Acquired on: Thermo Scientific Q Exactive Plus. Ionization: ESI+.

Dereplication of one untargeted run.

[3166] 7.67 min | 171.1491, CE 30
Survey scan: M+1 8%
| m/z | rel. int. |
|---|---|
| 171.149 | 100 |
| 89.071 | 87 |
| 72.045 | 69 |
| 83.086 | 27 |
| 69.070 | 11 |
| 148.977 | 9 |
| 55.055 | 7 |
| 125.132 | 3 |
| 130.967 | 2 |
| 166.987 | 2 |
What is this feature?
Ion C9H19N2O+, likely [M+H]+ of C9H18N2O; structure open.
Fragment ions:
55.055 = C4H7+ loss of C5H12N2O
69.070 = C5H9+ loss of C4H10N2O
72.045 = C3H6NO+ loss of C6H13N
83.086 = C6H11+ loss of C3H8N2O
89.071 = C3H9N2O+ loss of C6H10
171.149 = C9H19N2O+ precursor
Candidates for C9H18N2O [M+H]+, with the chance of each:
3-Cyclohexyl-1,1-dimethylurea, CN(C)C(=O)NC1CCCCC1: 28%
other: 72%

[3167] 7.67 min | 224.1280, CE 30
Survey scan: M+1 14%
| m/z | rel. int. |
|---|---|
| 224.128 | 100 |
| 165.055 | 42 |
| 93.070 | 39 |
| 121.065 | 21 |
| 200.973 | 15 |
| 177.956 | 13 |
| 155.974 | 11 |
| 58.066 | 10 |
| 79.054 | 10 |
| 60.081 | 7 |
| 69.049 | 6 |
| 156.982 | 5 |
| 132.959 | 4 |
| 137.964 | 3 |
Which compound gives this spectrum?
Composition C12H18NO3+; not identified further.
Fragment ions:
58.066 = C3H8N+ loss of C9H10O3
60.081 = C3H10N+ loss of C9H8O3
79.054 = C6H7+ loss of C6H11NO3
93.070 = C7H9+ loss of C5H9NO3
121.065 = C8H9O+ loss of C4H9NO2
165.055 = C9H9O3+ loss of C3H9N
224.128 = C12H18NO3+ precursor

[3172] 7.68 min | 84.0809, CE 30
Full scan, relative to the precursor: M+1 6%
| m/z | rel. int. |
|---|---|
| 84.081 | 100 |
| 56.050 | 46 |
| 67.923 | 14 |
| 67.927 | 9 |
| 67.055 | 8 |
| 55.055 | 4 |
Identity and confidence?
Composition C5H10N+; not identified further.
Fragment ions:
55.055 = C4H7+ loss of CH3N
56.050 = C3H6N+ loss of C2H4
67.055 = C5H7+ loss of NH3
84.081 = C5H10N+ precursor

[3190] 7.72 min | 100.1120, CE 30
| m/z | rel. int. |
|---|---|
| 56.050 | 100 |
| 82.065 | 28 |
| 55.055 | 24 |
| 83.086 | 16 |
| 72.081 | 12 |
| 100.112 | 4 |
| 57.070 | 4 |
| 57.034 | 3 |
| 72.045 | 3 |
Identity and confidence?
Ion C6H14N+, likely [M+H]+ of C6H13N; structure open.
Fragment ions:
55.055 = C4H7+ loss of C2H7N
56.050 = C3H6N+ loss of C3H8
57.070 = C4H9+ loss of C2H5N
72.081 = C4H10N+ loss of C2H4
83.086 = C6H11+ loss of NH3
100.112 = C6H14N+ precursor
Candidates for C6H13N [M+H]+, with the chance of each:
Cyclohexylamine, NC1CCCCC1: 44%
other: 56%

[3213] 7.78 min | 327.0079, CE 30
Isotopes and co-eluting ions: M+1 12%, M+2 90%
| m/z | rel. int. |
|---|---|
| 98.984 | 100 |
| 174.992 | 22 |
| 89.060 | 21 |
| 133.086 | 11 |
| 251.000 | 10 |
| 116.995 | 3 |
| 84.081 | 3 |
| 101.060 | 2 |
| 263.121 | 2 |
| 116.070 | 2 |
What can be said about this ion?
Composition C9H19Cl3O4P+; not identified further. Likely class: Organic phosphoric acids and derivatives.
Candidates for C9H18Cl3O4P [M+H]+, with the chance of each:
Tris(1-chloro-2-propyl)phosphate, CC(CCl)OP(=O)(OC(C)CCl)OC(C)CCl: 28%
bis(1-chloropropan-2-yl) 2-chloropropyl phosphate, CC(Cl)COP(=O)(OC(C)CCl)OC(C)CCl: 5%
Tris(2-chloropropyl) phosphate, CC(Cl)COP(=O)(OCC(C)Cl)OCC(C)Cl: 4%
other: 63%

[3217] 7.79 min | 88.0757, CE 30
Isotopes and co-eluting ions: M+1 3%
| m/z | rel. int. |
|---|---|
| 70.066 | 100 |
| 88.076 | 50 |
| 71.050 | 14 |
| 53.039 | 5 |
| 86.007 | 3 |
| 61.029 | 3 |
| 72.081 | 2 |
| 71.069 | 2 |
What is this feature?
Ion C4H10NO+, likely [M+H]+ of C4H9NO; structure open.
Fragment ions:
53.039 = C4H5+ loss of H2O + NH3
70.066 = C4H8N+ loss of H2O
71.050 = C4H7O+ loss of NH3
88.076 = C4H10NO+ precursor
Candidates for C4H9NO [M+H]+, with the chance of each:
3-iminobutan-2-ol, CC(=N)C(C)O: 13%
4-iminobutan-2-ol, CC(O)CC=N: 8%
4-iminobutan-1-ol, N=CCCCO: 5%
other: 74%

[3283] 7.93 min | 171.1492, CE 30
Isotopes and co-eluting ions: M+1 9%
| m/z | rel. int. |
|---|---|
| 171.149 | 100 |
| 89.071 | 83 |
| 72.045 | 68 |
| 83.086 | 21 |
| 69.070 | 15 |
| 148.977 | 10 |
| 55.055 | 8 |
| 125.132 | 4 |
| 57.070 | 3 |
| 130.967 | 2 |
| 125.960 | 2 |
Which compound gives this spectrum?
Ion C9H19N2O+, likely [M+H]+ of C9H18N2O; structure open.
Fragment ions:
55.055 = C4H7+ loss of C5H12N2O
69.070 = C5H9+ loss of C4H10N2O
72.045 = C3H6NO+ loss of C6H13N
83.086 = C6H11+ loss of C3H8N2O
89.071 = C3H9N2O+ loss of C6H10
171.149 = C9H19N2O+ precursor
Candidates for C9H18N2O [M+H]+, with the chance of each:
3-Cyclohexyl-1,1-dimethylurea, CN(C)C(=O)NC1CCCCC1: 28%
other: 72%

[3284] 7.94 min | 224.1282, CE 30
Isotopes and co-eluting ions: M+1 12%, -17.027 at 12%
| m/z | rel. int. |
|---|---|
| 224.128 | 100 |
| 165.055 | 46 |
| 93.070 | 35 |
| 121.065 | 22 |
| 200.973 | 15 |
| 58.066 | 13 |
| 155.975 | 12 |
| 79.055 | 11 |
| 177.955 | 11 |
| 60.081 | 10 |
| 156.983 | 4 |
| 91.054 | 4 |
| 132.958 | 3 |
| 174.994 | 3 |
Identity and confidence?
Composition C12H18NO3+; not identified further.
Fragment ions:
58.066 = C3H8N+ loss of C9H10O3
60.081 = C3H10N+ loss of C9H8O3
79.055 = C6H7+ loss of C6H11NO3
91.054 = C7H7+ loss of C5H11NO3
93.070 = C7H9+ loss of C5H9NO3
121.065 = C8H9O+ loss of C4H9NO2
165.055 = C9H9O3+ loss of C3H9N
224.128 = C12H18NO3+ precursor
